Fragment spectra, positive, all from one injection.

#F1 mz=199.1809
72.045 4.7 "C3H6NO+ (C8H17N lost)" | 74.097 100.0 "C4H12N+ (C7H11NO lost)" | 83.086 6.5 "C6H11+ (C5H12N2O lost)" | 100.076 26.3 "C5H10NO+ (C6H13N lost)" | 194.943 4.3 |
199.182 23.4 "C11H23N2O+ (precursor)"
Result: C11H23N2O+; most likely C11H22N2O as [M+H]+. No structure assigned. Class: Organic carbonic acids and derivatives. Retention 7.9 min.
Possible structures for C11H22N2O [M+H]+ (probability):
3-cyclohexyl-1,1-diethylurea, CCN(CC)C(=O)NC1CCCCC1 0.20
other 0.80

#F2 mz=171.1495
55.055 11.7 "C4H7+ (C5H12N2O lost)" | 72.045 84.6 "C3H6NO+ (C6H13N lost)" | 83.086 26.8 "C6H11+ (C3H8N2O lost)" | 89.072 100.0 "C3H9N2O+ (C6H10 lost)" | 148.977 13.5 |
171.150 84.3 "C9H19N2O+ (precursor)"
Result: C9H19N2O+; most likely C9H18N2O as [M+H]+. No structure assigned. Retention 7.9 min.
Possible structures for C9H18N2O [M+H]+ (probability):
3-Cyclohexyl-1,1-dimethylurea, CN(C)C(=O)NC1CCCCC1 0.28
other 0.72

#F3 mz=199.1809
72.045 6.2 "C3H6NO+ (C8H17N lost)" | 74.097 100.0 "C4H12N+ (C7H11NO lost)" | 83.086 8.2 "C6H11+ (C5H12N2O lost)" | 100.076 30.3 "C5H10NO+ (C6H13N lost)" | 194.944 4.4 |
199.181 21.8 "C11H23N2O+ (precursor)"
Result: C11H23N2O+; most likely C11H22N2O as [M+H]+. No structure assigned. Class: Organic carbonic acids and derivatives. Retention 7.9 min.
Possible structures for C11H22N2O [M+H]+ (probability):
3-cyclohexyl-1,1-diethylurea, CCN(CC)C(=O)NC1CCCCC1 0.20
other 0.80

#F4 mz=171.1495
55.055 15.4 "C4H7+ (C5H12N2O lost)" | 72.045 87.4 "C3H6NO+ (C6H13N lost)" | 83.086 26.2 "C6H11+ (C3H8N2O lost)" | 89.072 100.0 "C3H9N2O+ (C6H10 lost)" | 148.977 9.8 |
171.149 85.8 "C9H19N2O+ (precursor)"
Result: C9H19N2O+; most likely C9H18N2O as [M+H]+. No structure assigned. Retention 7.9 min.
Possible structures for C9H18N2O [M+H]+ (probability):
3-Cyclohexyl-1,1-dimethylurea, CN(C)C(=O)NC1CCCCC1 0.28
other 0.72

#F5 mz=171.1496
55.055 10.8 "C4H7+ (C5H12N2O lost)" | 72.045 76.8 "C3H6NO+ (C6H13N lost)" | 83.086 26.0 "C6H11+ (C3H8N2O lost)" | 89.072 100.0 "C3H9N2O+ (C6H10 lost)" | 148.977 11.4 |
171.150 80.7 "C9H19N2O+ (precursor)"
Result: C9H19N2O+; most likely C9H18N2O as [M+H]+. No structure assigned. Retention 8.0 min.
Possible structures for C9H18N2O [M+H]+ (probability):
3-Cyclohexyl-1,1-dimethylurea, CN(C)C(=O)NC1CCCCC1 0.28
other 0.72

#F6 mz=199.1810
72.045 4.8 "C3H6NO+ (C8H17N lost)" | 74.097 100.0 "C4H12N+ (C7H11NO lost)" | 83.086 8.6 "C6H11+ (C5H12N2O lost)" | 100.076 25.8 "C5H10NO+ (C6H13N lost)" | 194.944 6.3 |
199.181 25.7 "C11H23N2O+ (precursor)"
Result: C11H23N2O+; most likely C11H22N2O as [M+H]+. No structure assigned. Class: Organic carbonic acids and derivatives. Retention 8.0 min.
Possible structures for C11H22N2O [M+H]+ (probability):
3-cyclohexyl-1,1-diethylurea, CCN(CC)C(=O)NC1CCCCC1 0.20
other 0.80

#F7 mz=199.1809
72.045 9.2 "C3H6NO+ (C8H17N lost)" | 74.097 100.0 "C4H12N+ (C7H11NO lost)" | 83.086 4.4 "C6H11+ (C5H12N2O lost)" | 85.929 4.3 | 100.076 29.4 "C5H10NO+ (C6H13N lost)" |
123.104 4.2 | 194.944 6.2 | 199.181 27.8 "C11H23N2O+ (precursor)"
Result: C11H23N2O+; most likely C11H22N2O as [M+H]+. No structure assigned. Class: Organic carbonic acids and derivatives. Retention 8.1 min.
Possible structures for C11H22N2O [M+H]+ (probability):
3-cyclohexyl-1,1-diethylurea, CCN(CC)C(=O)NC1CCCCC1 0.20
other 0.80

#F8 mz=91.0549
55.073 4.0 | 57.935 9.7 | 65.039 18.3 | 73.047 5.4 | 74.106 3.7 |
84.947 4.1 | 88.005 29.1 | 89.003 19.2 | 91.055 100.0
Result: No confident match or formula. Retention 8.2 min.

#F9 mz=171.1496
55.055 8.6 "C4H7+ (C5H12N2O lost)" | 72.045 75.2 "C3H6NO+ (C6H13N lost)" | 83.086 22.2 "C6H11+ (C3H8N2O lost)" | 89.072 100.0 "C3H9N2O+ (C6H10 lost)" | 107.951 4.7 |
148.977 10.7 | 171.150 88.2 "C9H19N2O+ (precursor)"
Result: C9H19N2O+; most likely C9H18N2O as [M+H]+. No structure assigned. Retention 8.2 min.
Possible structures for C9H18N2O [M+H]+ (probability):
3-Cyclohexyl-1,1-dimethylurea, CN(C)C(=O)NC1CCCCC1 0.28
other 0.72

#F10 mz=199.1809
69.071 7.7 "C5H9+ (C6H14N2O lost)" | 72.045 7.1 "C3H6NO+ (C8H17N lost)" | 74.097 100.0 "C4H12N+ (C7H11NO lost)" | 83.086 4.7 "C6H11+ (C5H12N2O lost)" | 100.076 29.0 "C5H10NO+ (C6H13N lost)" |
194.943 7.0 | 199.181 22.4 "C11H23N2O+ (precursor)"
Result: C11H23N2O+; most likely C11H22N2O as [M+H]+. No structure assigned. Class: Organic carbonic acids and derivatives. Retention 8.2 min.
Possible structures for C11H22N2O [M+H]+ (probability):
3-cyclohexyl-1,1-diethylurea, CCN(CC)C(=O)NC1CCCCC1 0.20
other 0.80

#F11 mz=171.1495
55.055 12.2 "C4H7+ (C5H12N2O lost)" | 72.045 87.0 "C3H6NO+ (C6H13N lost)" | 83.086 23.5 "C6H11+ (C3H8N2O lost)" | 89.072 100.0 "C3H9N2O+ (C6H10 lost)" | 148.977 14.4 |
171.150 91.0 "C9H19N2O+ (precursor)"
Result: C9H19N2O+; most likely C9H18N2O as [M+H]+. No structure assigned. Retention 8.3 min.
Possible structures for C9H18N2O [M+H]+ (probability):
3-Cyclohexyl-1,1-dimethylurea, CN(C)C(=O)NC1CCCCC1 0.28
other 0.72

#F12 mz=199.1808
69.070 7.0 "C5H9+ (C6H14N2O lost)" | 72.045 8.2 "C3H6NO+ (C8H17N lost)" | 74.097 100.0 "C4H12N+ (C7H11NO lost)" | 83.086 7.4 "C6H11+ (C5H12N2O lost)" | 100.076 28.9 "C5H10NO+ (C6H13N lost)" |
194.943 5.5 | 199.181 23.4 "C11H23N2O+ (precursor)"
Result: C11H23N2O+; most likely C11H22N2O as [M+H]+. No structure assigned. Class: Organic carbonic acids and derivatives. Retention 8.3 min.
Possible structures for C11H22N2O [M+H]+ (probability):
3-cyclohexyl-1,1-diethylurea, CCN(CC)C(=O)NC1CCCCC1 0.20
other 0.80

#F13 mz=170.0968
65.885 2.3 | 72.909 2.6 | 92.050 14.0 "C6H6N+ (C6H6 lost)" | 93.058 12.2 "C6H7N+•" | 164.985 4.0 |
170.097 100.0 "C12H12N+ (precursor)"
Result: Ion formula C12H12N+; adduct and structure open. Class: Benzene and substituted derivatives. Retention 8.4 min.

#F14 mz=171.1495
55.055 14.3 "C4H7+ (C5H12N2O lost)" | 72.045 83.0 "C3H6NO+ (C6H13N lost)" | 83.086 23.3 "C6H11+ (C3H8N2O lost)" | 89.072 100.0 "C3H9N2O+ (C6H10 lost)" | 130.967 5.6 |
148.977 10.5 | 171.150 93.1 "C9H19N2O+ (precursor)"
Result: C9H19N2O+; most likely C9H18N2O as [M+H]+. No structure assigned. Retention 8.4 min.
Possible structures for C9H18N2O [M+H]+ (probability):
3-Cyclohexyl-1,1-dimethylurea, CN(C)C(=O)NC1CCCCC1 0.28
other 0.72

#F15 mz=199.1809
55.055 5.7 "C4H7+ (C7H16N2O lost)" | 72.045 8.0 "C3H6NO+ (C8H17N lost)" | 74.097 100.0 "C4H12N+ (C7H11NO lost)" | 83.086 8.7 "C6H11+ (C5H12N2O lost)" | 100.076 34.7 "C5H10NO+ (C6H13N lost)" |
194.946 4.0 | 199.180 20.3 "C11H23N2O+ (precursor)"
Result: C11H23N2O+; most likely C11H22N2O as [M+H]+. No structure assigned. Class: Organic carbonic acids and derivatives. Retention 8.4 min.
Possible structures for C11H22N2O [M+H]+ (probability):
3-cyclohexyl-1,1-diethylurea, CCN(CC)C(=O)NC1CCCCC1 0.20
other 0.80

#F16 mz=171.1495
55.055 9.2 "C4H7+ (C5H12N2O lost)" | 72.045 84.6 "C3H6NO+ (C6H13N lost)" | 83.086 23.2 "C6H11+ (C3H8N2O lost)" | 89.072 100.0 "C3H9N2O+ (C6H10 lost)" | 125.961 4.4 |
148.977 11.4 | 171.150 81.8 "C9H19N2O+ (precursor)"
Result: C9H19N2O+; most likely C9H18N2O as [M+H]+. No structure assigned. Retention 8.5 min.
Possible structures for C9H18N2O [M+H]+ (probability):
3-Cyclohexyl-1,1-dimethylurea, CN(C)C(=O)NC1CCCCC1 0.28
other 0.72

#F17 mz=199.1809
69.071 6.6 "C5H9+ (C6H14N2O lost)" | 72.045 6.8 "C3H6NO+ (C8H17N lost)" | 74.097 100.0 "C4H12N+ (C7H11NO lost)" | 83.086 7.9 "C6H11+ (C5H12N2O lost)" | 100.076 28.6 "C5H10NO+ (C6H13N lost)" |
199.180 25.4 "C11H23N2O+ (precursor)"
Result: C11H23N2O+; most likely C11H22N2O as [M+H]+. No structure assigned. Class: Organic carbonic acids and derivatives. Retention 8.5 min.
Possible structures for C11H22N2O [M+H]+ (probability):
3-cyclohexyl-1,1-diethylurea, CCN(CC)C(=O)NC1CCCCC1 0.20
other 0.80

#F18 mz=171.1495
55.055 11.8 "C4H7+ (C5H12N2O lost)" | 72.045 100.0 "C3H6NO+ (C6H13N lost)" | 83.086 25.4 "C6H11+ (C3H8N2O lost)" | 89.072 99.4 "C3H9N2O+ (C6H10 lost)" | 89.940 4.7 |
148.977 8.2 | 171.149 91.5 "C9H19N2O+ (precursor)"
Result: C9H19N2O+; most likely C9H18N2O as [M+H]+. No structure assigned. Retention 8.6 min.
Possible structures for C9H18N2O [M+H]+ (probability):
3-Cyclohexyl-1,1-dimethylurea, CN(C)C(=O)NC1CCCCC1 0.28
other 0.72

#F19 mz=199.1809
72.045 5.0 "C3H6NO+ (C8H17N lost)" | 74.097 100.0 "C4H12N+ (C7H11NO lost)" | 83.086 6.7 "C6H11+ (C5H12N2O lost)" | 100.076 27.6 "C5H10NO+ (C6H13N lost)" | 199.181 27.0 "C11H23N2O+ (precursor)"
Result: C11H23N2O+; most likely C11H22N2O as [M+H]+. No structure assigned. Class: Organic carbonic acids and derivatives. Retention 8.6 min.
Possible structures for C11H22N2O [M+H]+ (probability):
3-cyclohexyl-1,1-diethylurea, CCN(CC)C(=O)NC1CCCCC1 0.20
other 0.80

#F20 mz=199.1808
72.045 7.2 "C3H6NO+ (C8H17N lost)" | 74.097 100.0 "C4H12N+ (C7H11NO lost)" | 83.086 6.4 "C6H11+ (C5H12N2O lost)" | 92.972 4.2 | 100.076 27.3 "C5H10NO+ (C6H13N lost)" |
194.943 4.7 | 199.180 21.7 "C11H23N2O+ (precursor)"
Result: C11H23N2O+; most likely C11H22N2O as [M+H]+. No structure assigned. Class: Organic carbonic acids and derivatives. Retention 8.7 min.
Possible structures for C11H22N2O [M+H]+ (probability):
3-cyclohexyl-1,1-diethylurea, CCN(CC)C(=O)NC1CCCCC1 0.20
other 0.80

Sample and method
Instrument: Q Exactive HF
Run type: blank
Dataset: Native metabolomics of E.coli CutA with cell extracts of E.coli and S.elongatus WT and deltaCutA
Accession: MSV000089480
